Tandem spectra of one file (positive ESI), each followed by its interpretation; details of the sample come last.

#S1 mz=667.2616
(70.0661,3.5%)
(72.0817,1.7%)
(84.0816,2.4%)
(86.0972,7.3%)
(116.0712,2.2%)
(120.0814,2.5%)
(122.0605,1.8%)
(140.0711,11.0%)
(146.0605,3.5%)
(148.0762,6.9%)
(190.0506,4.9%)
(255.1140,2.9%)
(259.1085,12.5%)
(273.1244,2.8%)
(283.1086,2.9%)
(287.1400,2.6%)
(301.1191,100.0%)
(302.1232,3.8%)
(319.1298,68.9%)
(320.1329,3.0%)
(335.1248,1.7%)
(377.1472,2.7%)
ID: No annotation. Eluted at 9.6 min.

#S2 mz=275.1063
(56.0505,3.1%)
(61.0116,1.8%)
(70.0660,19.2%) "C4H8N+"
(84.0816,3.8%)
(102.0921,1.8%)
(104.0535,22.0%) "C4H10NS+"
(116.0711,100.0%) "C5H10NO2+"
(116.1050,1.2%)
(130.0867,8.1%) "C6H12NO2+"
(160.0432,2.0%)
(160.0607,1.2%)
(172.1125,8.3%)
(175.1486,1.2%)
(185.1333,1.2%)
(203.1438,1.8%)
(221.1540,3.2%)
(227.1036,1.8%)
(229.1342,7.5%)
(239.1649,1.4%)
(247.1117,2.6%)
(257.1291,4.2%)
(275.1052,1.8%) "precursor"
ID: Likely formula C11H18N2O4S ([M+H]+, ion C11H19N2O4S+). Likely class: Carboxylic acids and derivatives. Eluted at 9.8 min.
Structure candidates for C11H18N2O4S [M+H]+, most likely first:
  CSCCC(NC=O)C(=O)N1CCCC1C(=O)O (in silico), p=0.23
  other, p=0.77

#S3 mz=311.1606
(70.0661,3.5%)
(72.0817,2.3%)
(84.0816,7.8%) "C5H10N+"
(86.0973,3.4%)
(87.0449,8.0%) "C4H7O2+"
(96.0451,3.6%)
(103.0397,3.1%)
(110.0719,9.0%)
(120.0814,2.0%)
(134.0969,100.0%) "C9H12N+"
(136.0398,46.7%) "C7H6NO2+"
(136.1125,7.5%) "C9H14N+"
(146.0275,3.9%)
(147.0719,3.3%)
(156.0773,5.6%)
(192.1387,2.0%)
(197.1292,4.1%) "C10H17N2O2+"
(265.1552,6.6%) "C14H21N2O3+ loss of CH2O2"
(267.1372,4.3%)
(267.1730,11.7%) "C14H23N2O3+ loss of CO2"
(275.1261,2.6%)
(311.1622,36.4%) "precursor"
ID: Ion formula probably C15H23N2O5+. May be an in-source fragment. Eluted at 9.5 min.

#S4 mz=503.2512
(60.0566,7.9%)
(70.0660,10.4%) "C4H8N+"
(72.0816,51.2%) "C4H10N+"
(84.0815,11.5%) "C5H10N+"
(86.0972,30.3%) "C5H12N+"
(97.0767,9.3%) "C5H9N2+"
(114.1031,100.0%) "C5H12N3+"
(116.0711,6.3%) "C5H10NO2+"
(129.1027,7.5%) "C6H13N2O+"
(131.1296,44.5%) "C5H15N4+"
(137.0601,10.5%) "C8H9O2+"
(219.0657,4.6%) "C12H11O4+"
(285.1128,5.4%) "C17H17O4+"
(327.1235,22.6%) "C19H19O5+"
(330.1204,5.5%)
(333.1452,6.3%) "C17H21N2O5+"
(345.1347,18.9%) "C19H21O6+"
(348.1316,4.8%)
(355.1186,20.4%) "C20H19O6+"
(444.2036,11.3%) "C24H30NO7+ loss of CH5N3"
(486.2248,8.7%) "C25H32N3O7+ loss of NH3"
(503.2512,56.0%) "precursor"
ID: Likely formula C25H34N4O7 ([M+H]+, ion C25H35N4O7+). Eluted at 9.4 min.

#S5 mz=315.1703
(70.0660,9.6%) "C4H8N+"
(72.0816,5.3%) "C4H10N+"
(82.0659,69.4%) "C5H8N+"
(84.0816,100.0%) "C5H10N+"
(86.0972,18.2%) "C5H12N+"
(97.0654,5.9%) "C6H9O+"
(109.0654,5.2%) "C7H9O+"
(116.0712,15.5%) "C5H10NO2+"
(130.0865,7.6%) "C6H12NO2+"
(137.0965,7.3%) "C9H13O+"
(156.1387,17.2%) "C9H18NO+"
(165.0917,7.6%) "C10H13O2+"
(170.0816,9.0%) "C8H12NO3+"
(186.0920,14.4%) "C12H12NO+"
(188.1076,70.8%) "C12H14NO+"
(200.1078,17.7%) "C13H14NO+"
(224.1449,5.8%) "C16H18N+ loss of C2H5NO3"
(234.1499,5.5%) "C14H20NO2+ loss of C4H3NO"
(251.1550,65.0%) "C17H19N2+ loss of CH2O2 + H2O"
(269.1656,40.2%) "C17H21N2O+ loss of CH2O2"
(270.2070,24.1%)
(287.1179,6.4%)
ID: Ion formula probably C18H23N2O3+. Eluted at 10.1 min.

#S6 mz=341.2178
(59.0501,16.1%) "C3H7O+"
(70.0660,20.7%) "C4H8N+"
(84.0816,13.6%) "C5H10N+"
(86.0972,5.7%) "C5H12N+"
(89.0605,18.2%)
(103.0760,17.6%) "C5H11O2+"
(114.1283,21.6%) "C7H16N+"
(116.0712,14.1%) "C5H10NO2+"
(130.0867,4.0%) "C6H12NO2+"
(133.0863,5.5%)
(139.0867,4.6%) "C7H11N2O+"
(158.0817,5.6%) "C7H12NO3+"
(184.1451,13.8%) "C9H18N3O+"
(236.1763,70.2%) "C13H22N3O+"
(238.1918,6.9%) "C13H24N3O+"
(241.0284,13.8%)
(254.1866,6.1%) "C13H24N3O2+ loss of C3H5NO2"
(282.1819,3.8%) "C14H24N3O3+ loss of C2H5NO"
(299.2087,44.0%) "C14H27N4O3+ loss of C2H2O"
(323.1034,3.9%)
(323.2076,15.3%)
(341.2201,100.0%) "precursor"
ID: Likely formula C16H28N4O4 ([M+H]+, ion C16H29N4O4+). Likely class: Carboxylic acids and derivatives. Eluted at 9.9 min.

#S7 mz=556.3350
(70.0660,39.1%) "C4H8N+"
(72.0817,100.0%) "C4H10N+"
(84.0816,14.8%) "C5H10N+"
(86.0972,54.6%) "C5H12N+"
(110.0719,11.5%) "C5H8N3+"
(116.0712,21.3%) "C5H10NO2+"
(120.0813,11.1%) "C8H10N+"
(130.0867,7.1%) "C6H12NO2+"
(156.0770,6.4%) "C6H10N3O2+"
(169.1339,5.5%) "C9H17N2O+"
(185.0928,15.2%) "C8H13N2O3+"
(185.1655,8.8%) "C10H21N2O+"
(197.1296,5.9%) "C10H17N2O2+"
(213.0880,33.2%) "C9H13N2O4+"
(213.1239,35.2%) "C10H17N2O3+"
(215.1033,7.4%) "C9H15N2O4+"
(225.0768,5.7%) "C11H13O5+"
(227.1020,7.2%)
(294.1460,7.4%) "C14H20N3O4+"
(312.1565,36.2%) "C14H22N3O5+"
(438.2977,10.7%) "C23H40N3O5+"
(439.3015,11.1%)
ID: Likely formula C26H45N5O8 ([M+H]+, ion C26H46N5O8+). Eluted at 9.8 min.

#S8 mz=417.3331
(70.0660,18.0%) "C4H8N+"
(72.0817,23.0%) "C4H10N+"
(84.0816,17.5%) "C5H10N+"
(86.0972,100.0%) "C5H12N+"
(116.0712,14.2%) "C5H10NO2+"
(130.0867,6.0%) "C6H12NO2+"
(132.1024,13.1%) "C6H14NO2+"
(143.1184,24.0%) "C7H15N2O+"
(171.1134,6.9%) "C8H15N2O2+"
(189.1242,23.3%) "C8H17N2O3+"
(201.1241,96.2%) "C9H17N2O3+"
(229.1189,18.8%) "C10H17N2O4+"
(243.1508,8.0%)
(270.2072,7.5%) "C15H28NO3+"
(297.0773,12.2%)
(346.2748,7.6%) "C22H36NO2+ loss of H9NO3"
(363.3024,10.1%) "C22H39N2O2+ loss of 3 H2O"
(364.2854,14.8%) "C22H38NO3+ loss of 2 H2O + NH3"
(381.0983,7.3%)
(381.3126,36.9%) "C22H41N2O3+ loss of 2 H2O"
(399.3234,31.9%) "C22H43N2O4+ loss of H2O"
(417.3336,44.4%) "precursor"
ID: Likely formula C22H44N2O5 ([M+H]+, ion C22H45N2O5+). Eluted at 9.5 min.

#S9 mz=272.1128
(70.0661,8.1%) "C4H8N+"
(81.0707,4.1%) "C6H9+"
(84.0815,4.2%) "C5H10N+"
(86.0972,4.6%) "C5H12N+"
(100.0764,13.5%) "C5H10NO+"
(101.0603,6.0%) "C5H9O2+"
(109.0655,4.7%) "C7H9O+"
(111.0448,4.4%) "C6H7O2+"
(113.0715,8.5%)
(116.0712,7.8%) "C5H10NO2+"
(127.0327,4.4%)
(136.0397,6.6%) "C7H6NO2+"
(141.0662,6.0%)
(154.0503,8.9%) "C7H8NO3+"
(168.1024,9.3%) "C9H14NO2+"
(169.0865,9.9%) "C9H13O3+"
(190.0865,4.2%) "C11H12NO2+ loss of CH6O4"
(192.1028,5.3%) "C11H14NO2+ loss of CH4O4"
(208.0975,100.0%) "C11H14NO3+ loss of CH2O2 + H2O"
(218.0817,11.9%) "C12H12NO3+ loss of 3 H2O"
(236.0923,59.3%) "C12H14NO4+ loss of 2 H2O"
(254.1030,60.4%) "C12H16NO5+ loss of H2O"
ID: Likely formula C12H17NO6 ([M+H]+, ion C12H18NO6+). Eluted at 10.1 min.

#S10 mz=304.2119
(81.0707,5.8%) "C6H9+"
(93.0706,5.1%) "C7H9+"
(95.0863,6.2%) "C7H11+"
(107.0861,6.4%) "C8H11+"
(133.1016,7.7%) "C10H13+"
(135.0809,10.5%) "C9H11O+"
(151.1122,14.5%) "C10H15O+"
(173.1330,10.9%) "C13H17+"
(175.1123,9.2%) "C12H15O+"
(179.1072,11.8%)
(187.1488,8.8%) "C14H19+"
(191.1436,14.9%) "C13H19O+"
(193.1230,20.0%) "C12H17O2+"
(197.0451,9.9%)
(203.1438,7.9%) "C14H19O+"
(205.1594,10.8%) "C14H21O+ loss of CH9NO4"
(207.1387,5.3%) "C13H19O2+ loss of C2H11NO3"
(215.1437,14.9%) "C15H19O+ loss of H11NO4"
(221.1541,5.2%) "C14H21O2+ loss of CH9NO3"
(233.1541,50.3%) "C15H21O2+ loss of H9NO3"
(251.1648,38.7%) "C15H23O3+ loss of 2 H2O + NH3"
(269.1754,100.0%) "C15H25O4+ loss of H2O + NH3"
ID: Likely formula C15H26O5 ([M+NH4]+, ion C15H30NO5+). Eluted at 9.8 min.

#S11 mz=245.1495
(69.0707,2.8%)
(86.0607,20.1%) "C4H8NO+"
(86.0971,34.7%) "C5H12N+"
(101.0603,3.5%)
(109.0653,4.2%) "C7H9O+"
(114.0554,100.0%) "C5H8NO2+"
(115.0395,1.8%)
(121.1016,1.8%)
(123.0810,2.2%)
(132.1023,3.2%)
(169.0864,6.3%) "C9H13O3+ loss of C2H8N2O"
(182.1180,90.3%) "C10H16NO2+ loss of CH5NO2"
(183.1215,1.9%)
(191.1073,2.9%)
(199.1450,2.0%)
(200.1288,4.3%) "C10H18NO3+ loss of CH3NO"
(209.1291,4.4%) "C11H17N2O2+ loss of 2 H2O"
(210.1131,12.4%) "C11H16NO3+ loss of H2O + NH3"
(227.0856,6.2%)
(227.1420,2.6%)
(228.1234,23.8%) "C11H18NO4+ loss of NH3"
(245.1499,1.8%) "precursor"
ID: Likely formula C11H20N2O4 ([M+H]+, ion C11H21N2O4+). Eluted at 9.9 min.
Structure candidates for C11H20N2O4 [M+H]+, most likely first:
  CC(C)CC(NC(=O)CCCC(N)=O)C(=O)O (in silico), p=0.11
  CCC(C)C(NC(=O)CCCC(N)=O)C(=O)O (in silico), p=0.07
  other, p=0.82

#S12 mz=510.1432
(70.0661,6.0%) "C4H8N+"
(72.0817,3.4%)
(84.0816,5.7%) "C5H10N+"
(86.0972,7.6%) "C5H12N+"
(107.0498,4.1%) "C7H7O+"
(116.0712,5.6%) "C5H10NO2+"
(122.0276,23.0%) "C3H8NO2S+"
(137.0603,9.1%) "C8H9O2+"
(149.0602,52.9%) "C9H9O2+"
(150.0684,3.4%)
(153.0551,7.9%) "C8H9O3+"
(161.0602,88.3%) "C10H9O2+"
(175.0760,8.4%) "C11H11O2+"
(184.0741,9.3%)
(195.0659,66.7%) "C10H11O4+"
(197.1292,3.3%)
(203.0709,100.0%) "C12H11O3+"
(221.0813,6.5%) "C12H13O4+"
(247.0607,6.8%) "C13H11O5+"
(285.1131,7.1%) "C17H17O4+"
(311.0923,7.6%) "C18H15O5+"
(371.1136,38.1%) "C20H19O7+"
ID: Likely formula C23H27NO10S ([M+H]+, ion C23H28NO10S+). Eluted at 9.9 min.

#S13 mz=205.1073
(67.0552,1.9%)
(69.0708,7.5%) "C5H9+"
(79.0550,7.6%) "C6H7+"
(81.0707,17.4%) "C6H9+"
(87.0448,2.9%)
(95.0862,25.5%) "C7H11+"
(97.0655,1.7%)
(105.0705,9.3%) "C8H9+"
(107.0862,2.1%)
(123.0809,95.7%) "C8H11O+ loss of CH6O4"
(125.0602,1.8%)
(133.0653,8.8%) "C9H9O+ loss of H8O4"
(136.0622,51.3%)
(137.0667,9.8%)
(141.0914,15.2%) "C8H13O2+ loss of CH2O2 + H2O"
(146.0605,6.6%)
(148.0622,11.8%)
(149.0668,2.9%)
(151.0757,100.0%) "C9H11O2+ loss of 3 H2O"
(169.0864,10.8%) "C9H13O3+ loss of 2 H2O"
(187.0973,6.5%) "C9H15O4+ loss of H2O"
(188.0712,10.4%)
ID: Likely formula C9H16O5 ([M+H]+, ion C9H17O5+). Eluted at 9.5 min.

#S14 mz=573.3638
(81.0707,2.7%)
(86.0972,2.4%)
(107.0861,2.7%)
(115.0759,2.3%)
(133.1016,3.4%)
(135.0808,5.3%) "C9H11O+"
(151.1122,9.2%) "C10H15O+"
(173.1330,5.3%) "C13H17+"
(175.1123,4.9%) "C12H15O+"
(179.1072,5.9%) "C11H15O2+"
(187.1487,4.8%) "C14H19+"
(191.1437,7.7%) "C13H19O+"
(193.1230,11.9%) "C12H17O2+"
(203.1438,5.3%) "C14H19O+"
(205.1593,6.9%) "C14H21O+"
(207.1385,2.6%)
(215.1436,8.9%) "C15H19O+"
(221.1542,3.5%)
(223.1698,2.7%)
(233.1540,36.5%) "C15H21O2+"
(251.1647,31.1%) "C15H23O3+"
(269.1753,100.0%) "C15H25O4+"
ID: Composition C30H53O10+; not identified further. Eluted at 9.8 min.

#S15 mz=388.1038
(70.0660,1.2%)
(84.0815,1.6%)
(86.0972,1.3%)
(87.0448,3.6%)
(89.0386,1.5%)
(89.0603,100.0%) "C4H9O2+"
(131.0707,1.2%)
(133.0862,53.0%)
(162.0552,17.6%) "C9H8NO2+"
(165.0549,3.1%)
(177.1126,9.2%)
(191.0344,3.5%)
(202.1446,1.1%)
(209.0450,2.9%)
(258.1089,1.1%)
(282.0768,1.2%)
(302.1971,3.4%)
(311.0797,1.6%)
(334.0719,1.4%)
(352.0824,1.6%)
(371.2283,1.1%)
ID: Ion formula probably C19H18NO8+. Eluted at 9.4 min.

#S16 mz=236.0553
(81.0707,2.3%)
(83.0863,2.1%)
(93.0706,2.8%)
(95.0863,3.0%)
(97.1019,5.3%)
(107.0862,6.3%)
(119.0861,3.7%)
(121.1017,2.9%)
(125.0966,10.6%)
(126.0999,2.7%)
(133.1016,3.3%)
(135.1172,9.1%)
(143.1071,2.4%)
(162.0554,3.8%) "C9H8NO2+ loss of C2H2O3"
(165.0915,2.2%)
(172.0973,2.1%)
(175.1489,3.6%)
(190.0500,2.0%)
(208.0609,85.6%) "C10H10NO4+ loss of CO"
(218.0816,5.6%)
(221.0324,4.1%)
(236.0557,100.0%) "precursor"
ID: Likely formula C11H9NO5 ([M+H]+, ion C11H10NO5+). Eluted at 10.0 min.

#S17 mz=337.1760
(70.0661,13.9%) "C4H8N+"
(84.0816,28.3%) "C5H10N+"
(86.0972,30.7%) "C5H12N+"
(98.0971,8.6%) "C6H12N+"
(116.0712,15.8%) "C5H10NO2+"
(120.0813,16.7%) "C8H10N+"
(121.0402,10.9%) "C6H5N2O+"
(121.0846,5.6%)
(121.1018,11.4%) "C9H13+"
(126.0918,7.9%) "C7H12NO+"
(130.0658,7.3%) "C9H8N+"
(130.0868,13.5%) "C6H12NO2+"
(139.0506,100.0%) "C6H7N2O2+"
(139.1121,8.8%) "C9H15O+"
(143.1183,35.2%) "C7H15N2O+"
(144.1024,41.3%) "C7H14NO2+"
(144.1209,9.8%)
(166.0867,9.6%) "C9H12NO2+"
(234.1245,13.3%)
(274.1082,6.7%) "C15H16NO4+ loss of C2H9NO"
(319.1652,14.8%) "C17H23N2O4+ loss of H2O"
(337.1775,48.9%) "precursor"
ID: Likely formula C17H24N2O5 ([M+H]+, ion C17H25N2O5+). Eluted at 9.6 min.

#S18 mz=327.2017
(70.0661,7.5%)
(72.0817,4.3%)
(84.0816,9.4%)
(86.0973,4.0%)
(87.0449,3.0%)
(89.0604,100.0%) "C4H9O2+ from *CCOCCO"
(98.9849,6.6%)
(107.0498,3.0%)
(110.0719,2.9%)
(114.0555,1.7%)
(114.0668,2.2%)
(116.0713,6.7%)
(130.0866,2.0%)
(133.0864,38.4%) "C6H13O3+ from *CCOCCOCCO"
(136.0762,2.1%)
(164.0936,29.6%)
(165.0984,1.8%)
(175.0871,1.7%)
(177.1130,3.6%)
(181.0501,8.5%)
(222.1608,2.1%)
(327.2024,2.7%) "precursor"
ID: heptaethylene glycol, OCCOCCOCCOCCOCCOCCOCCO; C14H30O8, [M+H]+. No standard was run. Eluted at 9.5 min.
Structure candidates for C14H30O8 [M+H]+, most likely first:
  heptaethylene glycol, OCCOCCOCCOCCOCCOCCOCCO, p=0.94
  other, p=0.06

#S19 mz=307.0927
(70.0661,6.1%) "C4H8N+"
(81.0707,3.8%)
(84.0452,4.4%) "C4H6NO+"
(84.0817,7.1%) "C5H10N+"
(107.0862,3.2%)
(110.0719,3.6%)
(116.0712,14.8%) "C5H10NO2+"
(130.0656,51.5%) "C9H8N+"
(132.0448,4.0%) "C8H6NO+"
(136.0760,4.2%) "C8H10NO+"
(139.0507,10.1%) "C6H7N2O2+"
(146.0606,9.4%) "C9H8NO+"
(157.0765,100.0%) "C10H9N2+"
(158.0605,90.1%) "C10H8NO+"
(175.0873,73.0%) "C10H11N2O+"
(199.0875,4.4%) "C12H11N2O+"
(201.0668,9.9%) "C11H9N2O2+"
(203.0828,5.5%) "C11H11N2O2+"
(221.0920,5.9%)
(243.0773,20.3%) "C13H11N2O3+ loss of CH2O2 + H2O"
(261.0878,23.1%) "C13H13N2O4+ loss of CH2O2"
(289.0841,3.7%)
ID: Likely formula C14H14N2O6 ([M+H]+, ion C14H15N2O6+). Eluted at 9.7 min.

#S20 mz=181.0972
(79.0550,0.8%) "C6H7+"
(81.0343,0.7%) "C5H5O+"
(85.0293,0.6%) "C4H5O2+ loss of C5H8N2"
(91.0549,0.7%) "C7H7+ loss of C2H6N2O2"
(93.0707,1.1%) "C7H9+ loss of C2H4N2O2"
(99.0447,1.0%) "C5H7O2+ loss of C4H6N2"
(107.0861,0.9%) "C8H11+ loss of CH2N2O2"
(113.0239,0.8%)
(117.0705,0.6%)
(119.0495,0.6%) "C8H7O+ loss of CH6N2O"
(121.0652,0.8%) "C8H9O+ loss of CH4N2O"
(121.1016,1.0%)
(122.0843,1.3%) "C7H10N2+•"
(123.0810,0.6%) "C8H11O+ loss of CH2N2O"
(135.0809,4.4%)
(135.0920,10.2%) "C8H11N2+ loss of CH2O2"
(136.1000,2.5%) "C8H12N2+•"
(137.0602,2.4%) "C8H9O2+ loss of CH4N2"
(137.1076,0.9%) "C8H13N2+ loss of CO2"
(151.0760,1.0%)
(163.0871,10.6%) "C9H11N2O+ loss of H2O"
(181.0978,100.0%) "precursor"
ID: Composition C9H13N2O2+; not identified further. Eluted at 9.8 min.

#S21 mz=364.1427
(76.0224,21.9%) "C2H6NS+"
(84.0816,8.1%) "C5H10N+"
(122.0275,100.0%) "C3H8NO2S+"
(130.0657,7.1%) "C9H8N+"
(133.1015,11.3%) "C10H13+"
(156.0118,14.7%) "C6H6NO2S+"
(161.0965,16.5%) "C11H13O+"
(162.0553,73.0%) "C9H8NO2+"
(171.0809,6.8%) "C12H11O+"
(179.1071,11.4%) "C11H15O2+"
(189.0915,23.1%) "C12H13O2+"
(202.0175,37.3%) "C7H8NO4S+"
(207.1020,15.9%) "C12H15O3+"
(225.1126,50.2%) "C12H17O4+"
(229.0898,48.8%) "C11H17O3S+"
(251.0471,7.6%)
(257.0847,8.5%) "C12H17O4S+"
(264.1062,8.9%) "C14H18NO2S+"
(282.1167,35.2%) "C14H20NO3S+ loss of CH6O4"
(300.1273,7.2%) "C14H22NO4S+ loss of CH2O2 + H2O"
(310.1118,13.2%) "C15H20NO4S+ loss of 3 H2O"
(328.1221,15.8%) "C15H22NO5S+ loss of 2 H2O"
ID: Likely formula C15H25NO7S ([M+H]+, ion C15H26NO7S+). Likely class: Carboxylic acids and derivatives. Eluted at 10.0 min.

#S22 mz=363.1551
(81.0707,2.9%)
(84.0816,2.9%)
(86.0973,2.4%)
(95.0862,2.2%)
(107.0862,2.7%)
(124.0763,2.3%)
(135.0809,2.7%)
(136.0761,3.2%)
(152.0711,24.2%) "C8H10NO2+"
(166.0868,36.3%) "C9H12NO2+"
(182.0816,2.5%)
(194.0819,100.0%) "C10H12NO3+"
(195.0876,2.3%)
(231.0901,2.3%)
(251.0475,14.3%)
(275.1400,11.8%) "C15H19N2O3+ loss of C3H4O3"
(285.1246,2.3%)
(303.1347,12.3%) "C16H19N2O4+ loss of C2H4O2"
(317.1510,3.5%)
(328.1563,4.9%)
(345.1458,4.6%) "C18H21N2O5+ loss of H2O"
(363.1564,2.7%) "precursor"
ID: Ion formula probably C18H23N2O6+. Eluted at 10.1 min.

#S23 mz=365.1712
(70.0660,15.5%) "C4H8N+"
(72.0817,8.8%) "C4H10N+"
(81.0707,5.6%) "C6H9+"
(84.0816,13.8%) "C5H10N+"
(86.0972,10.9%) "C5H12N+"
(88.0765,5.3%) "C4H10NO+"
(116.0713,7.8%) "C5H10NO2+"
(120.0450,29.2%) "C7H6NO+"
(120.0813,38.0%) "C8H10N+"
(121.1018,5.4%) "C9H13+"
(126.0919,11.1%) "C7H12NO+"
(130.0505,5.3%) "C5H8NO3+"
(131.0499,5.0%) "C9H7O+"
(154.0867,100.0%) "C8H12NO2+"
(156.1022,6.0%) "C8H14NO2+"
(166.0867,18.3%) "C9H12NO2+"
(186.0920,14.1%) "C12H12NO+"
(200.0923,22.2%) "C9H14NO4+"
(232.0975,29.7%) "C13H14NO3+"
(278.1033,30.4%) "C14H16NO5+ loss of C4H9NO"
(301.1802,5.8%)
(365.1718,6.4%) "precursor"
ID: Likely formula C18H24N2O6 ([M+H]+, ion C18H25N2O6+). Eluted at 9.8 min.
Structure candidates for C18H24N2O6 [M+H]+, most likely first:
  CC(C)C(=O)NC(CCC(=O)NC(Cc1ccccc1)C(=O)O)C(=O)O (in silico), p=0.16
  CCCC(=O)NC(CCC(=O)NC(Cc1ccccc1)C(=O)O)C(=O)O (in silico), p=0.06
  other, p=0.78

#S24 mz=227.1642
(95.0498,64.8%) "C6H7O+"
(97.0654,28.4%) "C6H9O+"
(99.0447,51.7%) "C5H7O2+"
(99.0811,30.6%)
(107.0861,33.0%) "C8H11+"
(109.0653,38.6%) "C7H9O+"
(109.1017,48.7%) "C8H13+"
(115.0759,45.8%) "C6H11O2+"
(121.1016,37.4%) "C9H13+"
(123.0809,34.9%) "C8H11O+"
(133.1016,100.0%) "C10H13+ loss of C3H10O3"
(149.0965,34.4%) "C10H13O+ loss of C3H10O2"
(151.1122,32.6%) "C10H15O+ loss of C3H8O2"
(153.0914,80.3%) "C9H13O2+ loss of C4H10O"
(163.1123,28.7%) "C11H15O+ loss of C2H8O2"
(169.0865,28.5%)
(173.1330,51.2%) "C13H17+ loss of 3 H2O"
(181.0864,26.6%)
(191.1078,33.7%)
(191.1436,49.8%) "C13H19O+ loss of 2 H2O"
(209.1184,28.8%)
(209.1540,57.6%) "C13H21O2+ loss of H2O"
ID: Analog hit: 7-methylidene-10-oxo-4-propan-2-ylundec-5-enoic acid | C=C(C=CC(CCC(=O)O)C(C)C)CCC(C)=O | [M+H]+ | delta -26.0157 | -C2H2. Ion C13H23O3+, neutral C13H22O3. The link is tentative. Eluted at 9.8 min.

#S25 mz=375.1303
(70.0661,7.7%) "C4H8N+"
(72.0817,8.0%) "C4H10N+"
(73.0293,12.8%) "C3H5O2+"
(84.0816,15.9%) "C5H10N+"
(85.0292,8.8%) "C4H5O2+"
(86.0972,17.4%) "C5H12N+"
(95.0499,8.1%) "C6H7O+"
(97.0291,21.4%) "C5H5O2+"
(110.0719,4.7%) "C5H8N3+"
(114.0668,5.3%) "C4H8N3O+"
(115.0396,9.8%) "C5H7O3+"
(116.0712,6.2%) "C5H10NO2+"
(128.0712,7.3%) "C6H10NO2+"
(142.0868,17.1%) "C7H12NO2+"
(156.0774,6.8%) "C6H10N3O2+"
(216.1240,19.2%)
(219.1751,8.4%)
(243.0883,100.0%) "C12H11N4O2+"
(285.0993,17.2%) "C14H13N4O3+ loss of C3H6O3"
(339.1110,8.7%) "C17H15N4O4+ loss of 2 H2O"
(357.1202,44.5%) "C17H17N4O5+ loss of H2O"
(375.1309,38.0%) "precursor"
ID: Likely formula C17H18N4O6 ([M+H]+, ion C17H19N4O6+). Likely class: Pteridines and derivatives. Eluted at 9.8 min.
Structure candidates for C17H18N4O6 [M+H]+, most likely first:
  Vitamin B2 aldehyde, Cc1cc2nc3c(=O)[nH]c(=O)nc-3n(CC(O)C(O)C(O)C=O)c2cc1C, p=0.30
  Cc1cc2nc3c(=O)[nH]c(=O)nc-3n(CC3OC(O)C(O)C3O)c2cc1C, p=0.14
  other, p=0.56

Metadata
Species: Mus musculus
Instrument: Q-Exactive
Study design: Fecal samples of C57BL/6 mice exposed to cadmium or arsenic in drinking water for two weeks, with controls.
Sample: time: 2 weeks exposure; strain: C57BL/6; material: feces; medium: drinking water; method: nanoLC Q-Exactive positive DDA
Title: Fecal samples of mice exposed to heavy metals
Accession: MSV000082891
